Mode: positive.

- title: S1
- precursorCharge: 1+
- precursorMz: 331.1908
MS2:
79.055/13 (C6H7+)
81.070/17 (C6H9+)
91.054/18 (C7H7+)
93.070/22 (C7H9+)
95.086/22 (C7H11+)
101.060/19 (C5H9O2+)
105.070/17 (C8H9+)
107.086/17 (C8H11+)
109.101/14 (C8H13+)
117.070/17 (C9H9+)
119.086/16 (C9H11+)
121.101/17
129.070/16 (C10H9+)
131.086/25 (C10H11+)
133.101/16
143.086/15 (C11H11+)
145.101/27
147.081/14 (C10H11O+)
149.060/29 (C9H9O2+)
157.101/16 (C12H13+)
159.117/17 (C12H15+)
171.117/16 (C13H15+)
187.148/24 (C14H19+)
191.107/19 (C12H15O2+)
205.123/24 (C13H17O2+)
271.170/100 (C18H23O2+ (C2H4O2 lost))
299.201/22
331.190/26 (C20H27O4+ precursor)
END
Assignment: The ion is C20H27O4+. (p = 0.99). tR 10.3 min.

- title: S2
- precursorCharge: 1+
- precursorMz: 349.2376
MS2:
79.054/3
81.070/5 (C6H9+)
93.070/5 (C7H9+)
95.086/4 (C7H11+)
107.086/10 (C8H11+)
109.101/4
119.085/4
121.101/3
133.102/3
135.117/16 (C10H15+)
137.096/3
149.096/5 (C10H13O+)
153.127/11 (C10H17O+)
163.076/24 (C10H11O2+)
163.112/5 (C11H15O+)
165.091/5 (C10H13O2+)
175.112/6 (C12H15O+)
191.107/7 (C12H15O2+)
203.127/3
231.159/15 (C12H23O4+)
261.185/100 (C17H25O2+ (C4H8O2 lost))
289.217/5 (C19H29O2+ (C2H4O2 lost))
317.212/43 (C20H29O3+ (CH4O lost))
349.241/12 (C21H33O4+ precursor)
END
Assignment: C21H33O4+; most likely C21H32O4 as [M+H]+. No structure assigned. (p = 0.90). tR 10.9 min.

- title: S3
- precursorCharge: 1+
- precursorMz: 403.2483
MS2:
79.054/8 (C6H7+)
91.054/9 (C7H7+)
93.070/9 (C7H9+)
95.086/60 (C7H11+)
105.070/19 (C8H9+)
107.086/15 (C8H11+)
109.065/6 (C7H9O+)
109.101/14 (C8H13+)
119.086/17 (C9H11+)
121.101/7
123.080/8 (C8H11O+)
125.060/7 (C7H9O2+)
131.086/12 (C10H11+)
133.101/100
135.080/6 (C9H11O+)
137.096/22 (C9H13O+)
149.096/14 (C10H13O+)
151.076/15 (C9H11O2+)
159.081/6 (C11H11O+)
161.133/49 (C12H17+)
169.086/32 (C9H13O3+)
177.091/15 (C11H13O2+)
195.102/19 (C11H15O3+)
211.096/5 (C11H15O4+)
213.112/13 (C11H17O4+)
229.159/6 (C16H21O+)
385.237/16 (C24H33O4+ (H2O lost))
403.248/16 (C24H35O5+ precursor)
END
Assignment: The ion is C24H35O5+. (p = 1.00). tR 10.4 min.

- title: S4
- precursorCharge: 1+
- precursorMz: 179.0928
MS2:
95.060/23 (C5H7N2+ (C3H4N2O lost))
97.040/12 (C4H5N2O+ (C4H6N2 lost))
110.072/3
120.056/4 (C6H6N3+ (C2H5NO lost))
137.082/100 (C6H9N4+ (C2H2O lost))
138.066/4 (C6H8N3O+ (C2H3N lost))
179.093/18 (C8H11N4O+ precursor)
END
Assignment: The ion is C8H11N4O+. (p = 1.00). tR 11.4 min.

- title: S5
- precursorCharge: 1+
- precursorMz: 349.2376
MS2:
79.055/14 (C6H7+)
81.070/8 (C6H9+)
93.070/11 (C7H9+)
97.102/9 (C7H13+)
107.086/20 (C8H11+)
121.102/8
125.096/14 (C8H13O+)
133.101/8
135.081/9 (C9H11O+)
135.117/37 (C10H15+)
145.101/7
149.096/11 (C10H13O+)
153.127/22 (C10H17O+)
163.076/56 (C10H11O2+)
163.112/10 (C11H15O+)
175.112/14 (C12H15O+)
179.144/6 (C12H19O+)
191.107/22 (C12H15O2+)
203.128/11 (C10H19O4+)
231.159/32 (C12H23O4+)
261.185/90 (C17H25O2+ (C4H8O2 lost))
261.212/8
289.216/13 (C19H29O2+ (C2H4O2 lost))
314.853/6
314.906/7
314.941/8
317.212/100 (C20H29O3+ (CH4O lost))
349.239/30 (C21H33O4+ precursor)
END
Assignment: C21H33O4+; most likely C21H32O4 as [M+H]+. No structure assigned. (p = 0.89). tR 11.1 min.

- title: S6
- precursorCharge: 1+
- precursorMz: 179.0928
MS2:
95.061/23 (C5H7N2+ (C3H4N2O lost))
97.040/13 (C4H5N2O+ (C4H6N2 lost))
120.056/4
137.082/100 (C6H9N4+ (C2H2O lost))
138.067/3
179.093/19 (C8H11N4O+ precursor)
END
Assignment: The ion is C8H11N4O+. (p = 1.00). tR 11.1 min.

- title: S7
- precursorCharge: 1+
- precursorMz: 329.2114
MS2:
79.055/56 (C6H7+)
81.070/78 (C6H9+)
83.049/66 (C5H7O+)
91.054/100 (C7H7+)
93.070/54 (C7H9+)
95.049/85 (C6H7O+)
95.086/39 (C7H11+)
97.065/71 (C6H9O+)
105.070/55 (C8H9+)
107.049/29 (C7H7O+)
107.086/42 (C8H11+)
117.070/60 (C9H9+)
119.086/77 (C9H11+)
121.101/34
129.070/31 (C10H9+)
131.086/89 (C10H11+)
133.101/30
135.080/30 (C9H11O+)
143.086/39 (C11H11+)
145.101/32
147.081/43 (C10H11O+)
149.096/52 (C10H13O+)
157.101/34 (C12H13+)
159.081/40 (C11H11O+)
177.091/28 (C11H13O2+)
297.185/47 (C20H25O2+ (CH4O lost))
297.262/37
329.211/60 (C21H29O3+ precursor)
END
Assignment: The ion is C21H29O3+. (p = 1.00). tR 10.6 min.

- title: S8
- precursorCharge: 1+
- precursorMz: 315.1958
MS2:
79.054/22 (C6H7+)
81.070/30 (C6H9+)
91.054/35 (C7H7+)
93.070/33 (C7H9+)
95.049/25 (C6H7O+)
95.086/31 (C7H11+)
105.070/28 (C8H9+)
107.086/33 (C8H11+)
109.101/29 (C8H13+)
117.070/26 (C9H9+)
119.086/30 (C9H11+)
121.101/53
129.070/21 (C10H9+)
131.086/34 (C10H11+)
133.101/35
135.081/20 (C9H11O+)
145.101/34
147.117/19 (C11H15+)
157.101/37 (C12H13+)
159.117/31 (C12H15+)
171.117/25 (C13H15+)
173.133/24 (C13H17+)
185.133/28 (C14H17+)
199.112/26 (C14H15O+)
213.164/20
255.174/35 (C18H23O+ (C2H4O2 lost))
297.186/29 (C20H25O2+ (H2O lost))
315.195/100 (C20H27O3+ precursor)
END
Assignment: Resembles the [M+H-H2O]+ spectrum of FA 20:5;O (m/z 301.2162); the precursor differs by +O -H2. Ion formula C20H27O3+. Treat the relationship as a lead only. tR 10.4 min.

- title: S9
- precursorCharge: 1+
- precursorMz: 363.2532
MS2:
81.070/6 (C6H9+)
85.101/9 (C6H13+)
89.060/11
91.054/4 (C7H7+)
93.070/8 (C7H9+)
95.049/4 (C6H7O+)
95.086/6 (C7H11+)
101.060/4 (C5H9O2+)
105.070/6 (C8H9+)
107.086/6 (C8H11+)
109.101/5 (C8H13+)
119.086/6 (C9H11+)
121.101/5
131.086/6 (C10H11+)
133.087/5
133.101/36
135.081/5 (C9H11O+)
145.101/5
147.081/5 (C10H11O+)
149.096/4 (C10H13O+)
159.117/4 (C12H15+)
171.116/5 (C13H15+)
195.122/7
221.135/6
317.248/5 (C21H33O2+ (CH2O2 lost))
345.243/76 (C22H33O3+ (H2O lost))
348.055/7
363.254/100 (C22H35O4+ precursor)
END
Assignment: The ion is C22H35O4+. (p = 1.00). tR 10.7 min.

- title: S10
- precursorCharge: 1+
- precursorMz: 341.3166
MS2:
142.159/37 (C9H20N+)
170.154/39 (C10H20NO+)
172.170/46 (C10H22NO+)
184.170/5 (C11H22NO+)
212.165/89 (C12H22NO2+)
313.322/100 (C19H41N2O+ (CO lost))
341.317/13 (C20H41N2O2+ precursor)
END
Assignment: C20H41N2O2+; most likely C20H40N2O2 as [M+H]+. No structure assigned. (p = 0.99). tR 10.4 min.

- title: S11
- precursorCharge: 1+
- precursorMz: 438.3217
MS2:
81.069/34
93.068/23
95.084/44
107.084/35
109.100/27
119.084/24
121.100/37
123.115/22
133.099/28
135.115/37
145.101/23
147.117/24 (C11H15+)
149.096/30 (C10H13O+)
153.127/34 (C10H17O+)
158.081/21 (C7H12NO3+)
159.117/21 (C12H15+)
161.133/48 (C12H17+)
185.133/24 (C14H17+)
199.148/32 (C15H19+)
283.242/45
318.280/54 (C21H36NO+)
343.264/41 (C23H35O2+ (C2H9NO3 lost))
360.290/22 (C23H38NO2+ (C2H6O3 lost))
361.274/28 (C23H37O3+ (C2H7NO2 lost))
378.301/36 (C23H40NO3+ (C2H4O2 lost))
402.301/48 (C25H40NO3+ (2 H2O lost))
420.311/100 (C25H42NO4+ (H2O lost))
438.322/57 (C25H44NO5+ precursor)
END
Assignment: The ion is C25H44NO5+. (p = 0.99). tR 10.7 min.

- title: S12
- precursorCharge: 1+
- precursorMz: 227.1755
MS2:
83.086/4 (C6H11+)
100.112/100 (C6H14N+)
209.165/35 (C12H21N2O+ (H2O lost))
227.176/56 (C12H23N2O2+ precursor)
END
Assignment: The ion is C12H23N2O2+. (p = 1.00). tR 11.1 min.

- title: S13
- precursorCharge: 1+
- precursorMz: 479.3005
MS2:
81.070/32 (C6H9+)
83.049/36 (C5H7O+)
93.070/29 (C7H9+)
95.049/18 (C6H7O+)
95.086/17 (C7H11+)
105.070/22 (C8H9+)
107.086/31 (C8H11+)
109.064/24 (C7H9O+)
109.101/100 (C8H13+)
119.086/19 (C9H11+)
121.101/25
123.117/17 (C9H15+)
133.101/16
135.081/21 (C9H11O+)
135.117/14 (C10H15+)
145.101/44
147.080/17 (C10H11O+)
151.075/16 (C9H11O2+)
151.112/26 (C10H15O+)
159.117/20 (C12H15+)
187.112/17 (C13H15O+)
193.159/39 (C13H21O+)
201.128/17 (C14H17O+)
205.122/16 (C13H17O2+)
229.122/16 (C15H17O2+)
303.195/15 (C19H27O3+)
393.226/19
461.290/15 (C27H41O6+ (H2O lost))
END
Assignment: The ion is C27H43O7+. (p = 1.00). tR 10.6 min.

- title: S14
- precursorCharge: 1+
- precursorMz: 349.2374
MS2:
79.054/31 (C6H7+)
81.070/51 (C6H9+)
85.101/76 (C6H13+)
89.060/59
91.054/28 (C7H7+)
93.070/53 (C7H9+)
95.086/39 (C7H11+)
105.070/35 (C8H9+)
107.086/62 (C8H11+)
109.101/38 (C8H13+)
119.086/41 (C9H11+)
121.101/37
131.085/35 (C10H11+)
133.086/25
133.101/41
135.080/81 (C9H11O+)
145.101/36
147.117/32 (C11H15+)
149.096/25 (C10H13O+)
151.097/31 (C6H15O4+)
159.117/32 (C12H15+)
161.096/33 (C11H13O+)
171.117/29 (C13H15+)
257.190/27 (C18H25O+ (C3H8O3 lost))
299.200/30 (C20H27O2+ (CH6O2 lost))
317.212/36 (C20H29O3+ (CH4O lost))
331.227/45 (C21H31O3+ (H2O lost))
349.239/100 (C21H33O4+ precursor)
END
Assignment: C21H33O4+; most likely C21H32O4 as [M+H]+. No structure assigned. (p = 0.77). tR 10.5 min.

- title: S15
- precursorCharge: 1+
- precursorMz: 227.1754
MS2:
83.086/4 (C6H11+)
100.112/100 (C6H14N+)
209.165/34 (C12H21N2O+ (H2O lost))
227.176/54 (C12H23N2O2+ precursor)
END
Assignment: The ion is C12H23N2O2+. (p = 1.00). tR 10.8 min.

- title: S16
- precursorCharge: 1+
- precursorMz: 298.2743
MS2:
81.070/82 (C6H9+)
83.086/53 (C6H11+)
85.101/22 (C6H13+)
93.070/19 (C7H9+)
95.086/100 (C7H11+)
97.101/50 (C7H13+)
107.086/15 (C8H11+)
109.101/51 (C8H13+)
111.117/21 (C8H15+)
119.086/16 (C9H11+)
121.101/28
123.117/26 (C9H15+)
133.101/21
135.117/15 (C10H15+)
137.133/24 (C10H17+)
147.117/18 (C11H15+)
149.133/15 (C11H17+)
155.143/57 (C10H19O+)
161.132/18 (C12H17+)
163.148/13 (C12H19+)
175.148/14
235.242/11 (C17H31+ (CH5NO2 lost))
245.226/57 (C18H29+ (2 H2O + NH3 lost))
263.237/67 (C18H31O+ (H2O + NH3 lost))
280.264/23 (C18H34NO+ (H2O lost))
281.248/28 (C18H33O2+ (NH3 lost))
284.030/16
298.275/37 (C18H36NO2+ precursor)
END
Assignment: The ion is C18H36NO2+. Class: Fatty Acyls. (p = 1.00). tR 10.4 min.

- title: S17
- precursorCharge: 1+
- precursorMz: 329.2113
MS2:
79.055/12 (C6H7+)
81.070/12 (C6H9+)
85.065/8 (C5H9O+)
91.054/13 (C7H7+)
93.070/15 (C7H9+)
95.085/18 (C7H11+)
97.065/19 (C6H9O+)
101.060/100 (C5H9O2+)
105.070/14 (C8H9+)
107.085/13 (C8H11+)
109.101/18 (C8H13+)
117.070/10 (C9H9+)
119.086/15 (C9H11+)
121.101/10
129.055/54 (C6H9O3+)
129.070/14 (C10H9+)
131.086/9 (C10H11+)
133.101/11
143.086/13 (C11H11+)
145.101/8
147.117/9 (C11H15+)
149.096/16 (C10H13O+)
157.101/14 (C12H13+)
159.117/14 (C12H15+)
173.133/8 (C13H17+)
185.133/16 (C14H17+)
297.184/14
329.211/20 (C21H29O3+ precursor)
END
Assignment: The ion is C21H29O3+. (p = 1.00). tR 10.8 min.

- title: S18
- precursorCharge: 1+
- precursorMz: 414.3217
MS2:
79.054/12 (C6H7+)
81.070/20 (C6H9+)
89.060/18
91.054/17 (C7H7+)
93.070/24 (C7H9+)
95.085/27 (C7H11+)
99.044/100 (C5H7O2+)
101.060/23 (C5H9O2+)
105.070/23 (C8H9+)
107.085/19 (C8H11+)
109.101/23 (C8H13+)
119.085/21 (C9H11+)
121.065/41 (C8H9O+)
121.101/15
123.081/12 (C8H11O+)
129.055/11 (C6H9O3+)
131.071/73 (C6H11O3+)
131.086/14 (C10H11+)
133.086/18
133.101/28
139.075/11 (C8H11O2+)
147.117/11 (C11H15+)
149.097/11 (C10H13O+)
157.102/12 (C12H13+)
159.117/12 (C12H15+)
165.091/21 (C10H13O2+)
189.164/20 (C14H21+)
271.155/26 (C14H23O5+)
END
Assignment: Ion formula probably C23H44NO5+. (p = 0.89). tR 10.7 min.

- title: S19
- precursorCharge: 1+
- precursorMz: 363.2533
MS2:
81.070/3
85.065/5 (C5H9O+)
93.070/4 (C7H9+)
95.086/4
101.060/3
107.086/3
109.065/9 (C7H9O+)
119.086/4
131.086/3
133.101/6
135.081/5 (C9H11O+)
145.101/3
151.076/8 (C9H11O2+)
159.117/4
193.122/11 (C12H17O2+)
221.133/3
261.185/100 (C17H25O2+)
348.055/3
END
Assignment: The ion is C22H35O4+. (p = 1.00). tR 10.6 min.

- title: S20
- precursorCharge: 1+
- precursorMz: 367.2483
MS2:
81.070/16 (C6H9+)
85.065/12 (C5H9O+)
93.070/16 (C7H9+)
95.086/37 (C7H11+)
97.065/11 (C6H9O+)
107.086/20 (C8H11+)
109.101/20 (C8H13+)
119.086/13 (C9H11+)
121.101/14
123.080/15 (C8H11O+)
133.101/12
135.117/38 (C10H15+)
137.096/20 (C9H13O+)
149.096/16 (C10H13O+)
153.127/15 (C10H17O+)
163.076/56 (C10H11O2+)
175.112/19 (C12H15O+)
193.122/56 (C12H17O2+)
217.143/17 (C11H21O4+)
261.185/22 (C17H25O2+)
263.201/66 (C17H27O2+)
278.191/38
289.217/19 (C19H29O2+ (C2H6O3 lost))
307.227/27 (C19H31O3+ (C2H4O2 lost))
317.212/100 (C20H29O3+ (CH6O2 lost))
321.243/17 (C20H33O3+ (CH2O2 lost))
335.223/14
349.242/10
END
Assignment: The ion is C21H35O5+. (p = 0.98). tR 10.3 min.

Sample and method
Source given for the study: Ocean Environmental Samples
Mass spectrometer: Q Exactive
Method: Q Exactive
Study: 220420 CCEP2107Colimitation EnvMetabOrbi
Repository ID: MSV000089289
